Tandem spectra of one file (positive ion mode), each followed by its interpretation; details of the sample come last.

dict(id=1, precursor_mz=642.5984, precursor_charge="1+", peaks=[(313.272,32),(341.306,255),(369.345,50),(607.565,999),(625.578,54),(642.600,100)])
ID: Fragments are those of a diacylglycerol. Mass fits DG 18:0_18:0, C39H76O5, as [M+NH4]+. The spectrum gives chain length, not branching or attachment site. RT 8.9 min.
Assigned peaks: 341.306 C21H41O3+; 607.565 C39H75O4+; 625.578 C39H77O5+; 642.600 precursor

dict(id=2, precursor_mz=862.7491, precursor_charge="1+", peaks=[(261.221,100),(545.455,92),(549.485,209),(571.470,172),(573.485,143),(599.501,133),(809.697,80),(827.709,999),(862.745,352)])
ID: C53H100NO7+; most likely C53H96O7 as [M+NH4]+. No structure assigned. RT 9.0 min.
Assigned peaks: 261.221 C18H29O+; 545.455 C35H61O4+; 549.485 C35H65O4+; 573.485 C37H65O4+; 827.709 C53H95O6+; 862.745 precursor

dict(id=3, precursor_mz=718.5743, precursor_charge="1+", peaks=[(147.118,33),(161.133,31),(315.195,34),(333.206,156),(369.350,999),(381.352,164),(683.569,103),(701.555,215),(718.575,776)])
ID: C47H76NO4+; most likely C47H72O4 as [M+NH4]+. No structure assigned. Class: Steroids and steroid derivatives. RT 9.0 min.
Assigned peaks: 333.206 C20H29O4+; 369.350 C27H45+; 381.352 C28H45+; 683.569 C47H73NO2+•; 701.555 C47H73O4+; 718.575 precursor
Possible structures for C47H72O4 [M+NH4]+ (probability): 15% CCCCC1CCC(c2ccc(OC(=O)CCC(=O)OC3CCC4(C)C(=CCC5C4CCC4(C)C(C(C)CCCC(C)C)CCC54)C3)cc2)CC1; 5% CC(C)CCCC(C)C1CCC2C3CC=C4CC(OC(=O)CCCC=CCC5C=CC(=O)C5=CC=CCCCCCO)CCC4(C)C3CCC12C (in silico); 80% something else

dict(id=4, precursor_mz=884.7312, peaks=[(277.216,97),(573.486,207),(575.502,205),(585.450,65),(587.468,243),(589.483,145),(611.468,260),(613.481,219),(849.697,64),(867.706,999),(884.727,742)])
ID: Unassigned. RT 9.0 min.

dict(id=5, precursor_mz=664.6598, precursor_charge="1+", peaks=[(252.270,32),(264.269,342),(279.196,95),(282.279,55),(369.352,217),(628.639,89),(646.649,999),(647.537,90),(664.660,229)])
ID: Head-group and chain ions give ceramide: Cer 18:1;O2/25:0, C43H85NO3, [M+H]+. Double-bond positions are not determined. RT 9.0 min.
Assigned peaks: 264.269 C18H34N+; 282.279 C18H36NO+; 628.639 C43H82NO+; 646.649 C43H84NO2+; 664.660 precursor

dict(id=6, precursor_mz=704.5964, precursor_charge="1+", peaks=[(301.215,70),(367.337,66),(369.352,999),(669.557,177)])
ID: [M+NH4]+ of CE 20:5;O, C47H74O3. RT 9.0 min.
Assigned peaks: 301.215 C20H29O2+; 367.337 C27H43+; 369.352 C27H45+; 669.557 C47H73O2+

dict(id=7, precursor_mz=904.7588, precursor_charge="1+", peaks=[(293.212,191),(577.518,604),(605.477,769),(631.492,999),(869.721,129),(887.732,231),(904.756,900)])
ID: [M+NH4]+ of C55H98O8. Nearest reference: TG 52:4;O2; the fit is partial. RT 9.1 min.
Assigned peaks: 293.212 C18H29O3+; 577.518 C37H69O4+; 605.477 C37H65O6+; 631.492 C39H67O6+; 887.732 C55H99O8+; 904.756 precursor

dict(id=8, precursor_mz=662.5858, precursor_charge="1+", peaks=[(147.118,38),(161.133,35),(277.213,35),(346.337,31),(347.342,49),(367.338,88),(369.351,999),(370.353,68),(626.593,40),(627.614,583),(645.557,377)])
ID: Level 3: CE 18:4 | C45H72O2 | [M+NH4]+. RT 9.1 min.
Assigned peaks: 367.338 C27H43+; 369.351 C27H45+

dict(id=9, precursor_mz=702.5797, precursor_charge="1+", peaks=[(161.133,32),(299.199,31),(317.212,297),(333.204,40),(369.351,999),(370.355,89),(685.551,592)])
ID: Ion formula C45H77NNaO3+; adduct and structure open. This ion alone may not settle the call. RT 9.2 min.
Assigned peaks: 317.212 C20H29O3+; 685.551 C45H74NaO3+

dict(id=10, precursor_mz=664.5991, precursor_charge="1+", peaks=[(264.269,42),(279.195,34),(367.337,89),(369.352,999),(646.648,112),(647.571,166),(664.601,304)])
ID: cholesteryl ester; CE 18:3; C45H74O2; [M+NH4]+. RT 9.2 min.
Assigned peaks: 264.269 C18H34N+; 367.337 C27H43+; 369.352 C27H45+; 664.601 precursor

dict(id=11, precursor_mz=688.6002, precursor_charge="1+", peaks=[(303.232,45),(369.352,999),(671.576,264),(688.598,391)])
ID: Fragments are those of a cholesteryl ester. Mass fits CE 20:5, C47H74O2, as [M+NH4]+. RT 9.2 min.
Assigned peaks: 303.232 C20H31O2+; 369.352 C27H45+; 671.576 C47H75O2+; 688.598 precursor

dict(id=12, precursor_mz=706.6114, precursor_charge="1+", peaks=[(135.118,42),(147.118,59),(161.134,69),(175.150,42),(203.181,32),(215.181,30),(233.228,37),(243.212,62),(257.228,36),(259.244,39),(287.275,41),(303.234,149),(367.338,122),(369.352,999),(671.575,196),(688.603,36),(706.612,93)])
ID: Ion formula C47H80NO3+; adduct and structure open. Class: Steroids and steroid derivatives. RT 9.2 min.
Assigned peaks: 135.118 C10H15+; 175.150 C13H19+; 243.212 C18H27+; 287.275 C21H35+; 303.234 C20H31O2+; 367.338 C27H43+; 369.352 C27H45+; 671.575 C47H75O2+; 706.612 precursor

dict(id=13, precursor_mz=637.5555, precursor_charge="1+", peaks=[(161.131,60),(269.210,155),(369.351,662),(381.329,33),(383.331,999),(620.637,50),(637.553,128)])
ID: Ion formula C43H73O3+; adduct and structure open. This ion alone may not settle the call. RT 9.2 min.
Assigned peaks: 269.210 C16H29O3+; 369.351 C27H45+; 383.331 C27H43O+; 637.553 precursor

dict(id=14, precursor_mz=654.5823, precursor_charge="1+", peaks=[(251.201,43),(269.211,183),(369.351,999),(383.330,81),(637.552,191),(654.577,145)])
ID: C43H76NO3+; most likely C43H72O3 as [M+NH4]+. No structure assigned. RT 9.2 min.
Assigned peaks: 251.201 C16H27O2+; 269.211 C16H29O3+; 369.351 C27H45+; 383.330 C27H43O+; 637.552 C43H73O3+; 654.577 precursor

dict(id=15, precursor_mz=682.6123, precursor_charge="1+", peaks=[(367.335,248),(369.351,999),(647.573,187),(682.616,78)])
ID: [M+NH4]+ of CE 18:2;O, C45H76O3. RT 9.2 min.
Assigned peaks: 367.335 C27H43+; 369.351 C27H45+; 647.573 C45H75O2+; 682.616 precursor

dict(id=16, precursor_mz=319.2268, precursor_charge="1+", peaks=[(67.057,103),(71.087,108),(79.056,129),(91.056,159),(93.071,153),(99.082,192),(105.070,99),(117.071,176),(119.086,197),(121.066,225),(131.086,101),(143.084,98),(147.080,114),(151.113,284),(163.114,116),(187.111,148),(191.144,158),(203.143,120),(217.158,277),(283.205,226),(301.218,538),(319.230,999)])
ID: Ion formula C20H31O3+; adduct and structure open. RT 9.4 min.
Assigned peaks: 105.070 C8H9+; 117.071 C9H9+; 119.086 C9H11+; 121.066 C8H9O+; 131.086 C10H11+; 147.080 C10H11O+; 151.113 C10H15O+; 187.111 C13H15O+; 191.144 C13H19O+; 203.143 C14H19O+; 217.158 C15H21O+; 283.205 C20H27O+; 301.218 C20H29O2+; 319.230 precursor

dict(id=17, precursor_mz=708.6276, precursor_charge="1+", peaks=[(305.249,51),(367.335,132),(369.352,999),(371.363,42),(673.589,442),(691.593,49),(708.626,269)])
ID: Ion formula C47H82NO3+; adduct and structure open. RT 9.5 min.
Assigned peaks: 305.249 C20H33O2+; 367.335 C27H43+; 369.352 C27H45+; 673.589 C47H77O2+; 708.626 precursor

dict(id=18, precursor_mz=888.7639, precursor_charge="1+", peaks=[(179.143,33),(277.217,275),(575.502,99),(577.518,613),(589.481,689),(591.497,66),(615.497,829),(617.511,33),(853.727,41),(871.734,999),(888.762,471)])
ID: C55H102NO7+; most likely C55H98O7 as [M+NH4]+. No structure assigned. RT 9.5 min.
Assigned peaks: 277.217 C18H29O2+; 575.502 C37H67O4+; 577.518 C37H69O4+; 589.481 C37H65O5+; 591.497 C37H67O5+; 615.497 C39H67O5+; 853.727 C55H97O6+; 871.734 C55H99O7+; 888.762 precursor

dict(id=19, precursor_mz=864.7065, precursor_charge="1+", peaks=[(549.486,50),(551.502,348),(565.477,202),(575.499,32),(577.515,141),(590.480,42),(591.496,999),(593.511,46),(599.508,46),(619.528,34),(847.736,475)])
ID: Best ion formula, uncertain: C55H94NO6+. RT 9.5 min.
Assigned peaks: 549.486 C35H65O4+; 551.502 C35H67O4+; 590.480 C36H64NO5+; 591.496 C37H67O5+; 593.511 C37H69O5+

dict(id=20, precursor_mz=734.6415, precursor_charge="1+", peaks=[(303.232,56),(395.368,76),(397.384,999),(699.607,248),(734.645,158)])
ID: C49H84NO3+; most likely C49H80O3 as [M+NH4]+. No structure assigned. RT 9.5 min.
Assigned peaks: 303.232 C20H31O2+; 395.368 C29H47+; 397.384 C29H49+; 699.607 C49H79O2+; 734.645 precursor
Possible structures for C49H80O3 [M+NH4]+ (probability): 6% CCCCCC=CCC=CCC=CC=CC(O)CCCC(=O)OC1CCC2(C)C(=CCC3C2CCC2(C)C(C(C)CCC(CC)C(C)C)CCC32)C1 (in silico); 4% CCCCCC(O)C=CC=CCC=CCC=CCCCC(=O)OC1CCC2(C)C(=CCC3C2CCC2(C)C(C(C)CCC(CC)C(C)C)CCC32)C1 (in silico); 90% something else

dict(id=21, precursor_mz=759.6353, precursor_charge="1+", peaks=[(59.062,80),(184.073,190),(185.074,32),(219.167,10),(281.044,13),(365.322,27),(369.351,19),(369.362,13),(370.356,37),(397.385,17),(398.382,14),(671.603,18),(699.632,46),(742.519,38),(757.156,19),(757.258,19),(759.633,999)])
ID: Lipid: SM 38:1;O2 (C43H87N2O6P, [M+H]+). RT 9.6 min.
Assigned peaks: 184.073 C5H15NO4P+; 365.322 C27H41+; 369.351 C27H45+; 397.385 C29H49+; 759.633 precursor

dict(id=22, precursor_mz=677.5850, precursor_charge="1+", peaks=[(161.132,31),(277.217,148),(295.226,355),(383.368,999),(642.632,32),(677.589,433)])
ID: C46H77O3+; most likely C46H76O3 as [M+H]+. No structure assigned. RT 9.6 min.
Assigned peaks: 277.217 C18H29O2+; 295.226 C18H31O3+; 383.368 C28H47+; 677.589 precursor
Possible structures for C46H76O3 [M+H]+ (probability): 7% CCCCCc1oc(CCCCCCC(=O)OC2CCC3(C)C(=CCC4C3CCC3(C)C(C(C)CCCCC(C)C)CCC43)C2)c(C)c1C (in silico); 3% CCCCCC(=O)C=CC=CCCCCCCCC(=O)OC1CCC2(C)C(=CCC3C2CCC2(C)C(C(C)CCCCC(C)C)CCC32)C1 (in silico); 90% something else

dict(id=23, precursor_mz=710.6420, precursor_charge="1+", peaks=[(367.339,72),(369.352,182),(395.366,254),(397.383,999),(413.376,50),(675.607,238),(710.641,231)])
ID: C47H84NO3+; most likely C47H80O3 as [M+NH4]+. No structure assigned. RT 9.6 min.
Assigned peaks: 367.339 C27H43+; 369.352 C27H45+; 395.366 C29H47+; 397.383 C29H49+; 413.376 C29H49O+; 675.607 C47H79O2+; 710.641 precursor
Possible structures for C47H80O3 [M+NH4]+ (probability): 7% CCC=CCC=CCC=CCCCCCCCC(=O)OC1(O)CCCC2CCC3C4CCC(C(C)CCC(CC)C(C)C)C4(C)CCC3C21C; 6% CCCCCC=CC=CC(O)CCCCCCCC(=O)OC1CCC2(C)C(=CCC3C2CCC2(C)C(C(C)CCC(CC)C(C)C)CCC32)C1 (in silico); 5% CCCCCC(O)C=CC=CCCCCCCCC(=O)OC1CCC2(C)C(=CCC3C2CCC2(C)C(C(C)CCC(CC)C(C)C)CCC32)C1 (in silico); 4% CCCCCC1OC1CC=CCCCCCCCC(=O)OC1CCC2(C)C(=CCC3C2CCC2(C)C(C(C)CCC(CC)C(C)C)CCC32)C1 (in silico); 78% something else

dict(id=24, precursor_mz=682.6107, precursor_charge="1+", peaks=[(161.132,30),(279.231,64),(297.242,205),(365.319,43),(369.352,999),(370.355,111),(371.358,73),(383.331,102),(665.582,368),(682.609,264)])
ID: [M+NH4]+ of CE 18:2;O, C45H76O3. RT 9.7 min.
Assigned peaks: 279.231 C18H31O2+; 297.242 C18H33O3+; 365.319 C27H41+; 369.352 C27H45+; 383.331 C27H43O+; 682.609 precursor

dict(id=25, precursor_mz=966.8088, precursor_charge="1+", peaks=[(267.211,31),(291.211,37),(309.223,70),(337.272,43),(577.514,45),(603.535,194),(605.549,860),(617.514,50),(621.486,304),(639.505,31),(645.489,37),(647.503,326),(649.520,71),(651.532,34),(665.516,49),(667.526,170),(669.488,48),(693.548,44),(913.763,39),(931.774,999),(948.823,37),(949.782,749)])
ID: Ion formula C59H109NNaO7+; adduct and structure open. This ion alone may not settle the call. RT 9.7 min.
Assigned peaks: 309.223 C22H29O+; 337.272 C19H38NaO3+; 577.514 C35H70NaO4+; 621.486 C39H66NaO4+; 649.520 C41H70NaO4+; 665.516 C41H70NaO5+; 667.526 C41H72NaO5+; 693.548 C43H74NaO5+; 949.782 C59H106NaO7+

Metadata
Sample origin: Rattus norvegicus
Study design: Plasma metabolomics of high and low capacity running rats fed ad libitum or calorie restricted (40%) for one year. Animals were sampled fed or fasted. The aim is to link caloric restriction effects to intrinsic oxidative capacity.
This injection: material: plasma; genotype: low capacity runner; time: 52 weeks of diet; method: reversed phase LC-QTOF; feeding state: Fed; treatment: ad libitum feeding
Dataset: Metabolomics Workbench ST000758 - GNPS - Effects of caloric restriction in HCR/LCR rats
